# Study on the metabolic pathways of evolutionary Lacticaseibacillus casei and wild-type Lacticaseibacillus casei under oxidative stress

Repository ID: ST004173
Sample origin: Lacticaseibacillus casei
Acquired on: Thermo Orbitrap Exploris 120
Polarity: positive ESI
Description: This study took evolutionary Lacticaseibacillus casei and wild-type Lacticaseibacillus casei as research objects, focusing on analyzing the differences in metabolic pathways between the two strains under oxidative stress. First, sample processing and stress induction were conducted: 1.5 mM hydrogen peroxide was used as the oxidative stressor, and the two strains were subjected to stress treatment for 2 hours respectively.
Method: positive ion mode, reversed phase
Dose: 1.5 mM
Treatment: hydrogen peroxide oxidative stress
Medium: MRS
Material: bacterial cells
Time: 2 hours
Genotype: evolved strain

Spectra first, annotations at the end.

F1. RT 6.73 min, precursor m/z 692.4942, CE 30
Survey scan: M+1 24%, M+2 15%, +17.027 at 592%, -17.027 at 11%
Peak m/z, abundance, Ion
305.248, 100, C20H33O2+
89.060, 55, C4H9O2+
282.279, 48, C18H36NO+
133.086, 31, C6H13O3+
87.044, 13, C4H7O2+
121.101, 12, C9H13+
149.132, 10, C11H17+
135.117, 10, C10H15+
243.210, 10, C18H27+
93.070, 10, C7H9+
95.085, 9, C7H11+
81.070, 9, C6H9+
161.132, 9, C12H17+
107.085, 9, C8H11+
F2. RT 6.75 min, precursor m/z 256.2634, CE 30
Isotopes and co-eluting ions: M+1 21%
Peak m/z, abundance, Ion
256.263, 100, C16H34NO+ (precursor)
88.076, 5, C4H10NO+ (loss of C12H24)
102.091, 3, C5H12NO+ (loss of C11H22)
57.070, 1, C4H9+ (loss of C12H25NO)
74.060, 1, C3H8NO+ (loss of C13H26)
116.107, 1, C6H14NO+ (loss of C10H20)
71.086, 1, C5H11+ (loss of C11H23NO)
85.101, 1, C6H13+ (loss of C10H21NO)
F3. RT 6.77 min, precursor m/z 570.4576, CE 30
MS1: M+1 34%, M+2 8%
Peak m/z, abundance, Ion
89.060, 100, C4H9O2+
133.086, 77, C6H13O3+
177.112, 18, C8H17O4+
87.044, 6, C4H7O2+
130.086, 6, 
311.294, 4, 
371.229, 3, 

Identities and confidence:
F1 (692.4942): The ion is best explained as C36H70NO11+.
F2 (256.2634): Putatively Palmitamide (C16H33NO, [M+H]+): CCCCCCCCCCCCCCCC(N)=O Branching and double-bond position are not determined by this spectrum. (Fatty Acyls)
F3 (570.4576): Ion C29H64NO9+, likely [M+NH4]+ of C29H60O9; structure open. Class: Organooxygen compounds.
Ranked candidates for C29H60O9 [M+NH4]+: CCCCCCCCCCCC(C)OCCOCCOCCOCCOCCOCCOCCOCCO, p=0.26 | CCCCCCCCCCCCCOCCOCCOCCOCCOCCOCCOCCOCCO, p=0.14 | CCCCCCCCCCC(CC)OCCOCCOCCOCCOCCOCCOCCOCCO (in silico), p=0.04 | CCCCCCC(CCCCCC)OCCOCCOCCOCCOCCOCCOCCOCCO (in silico), p=0.03 | none of these, p=0.53
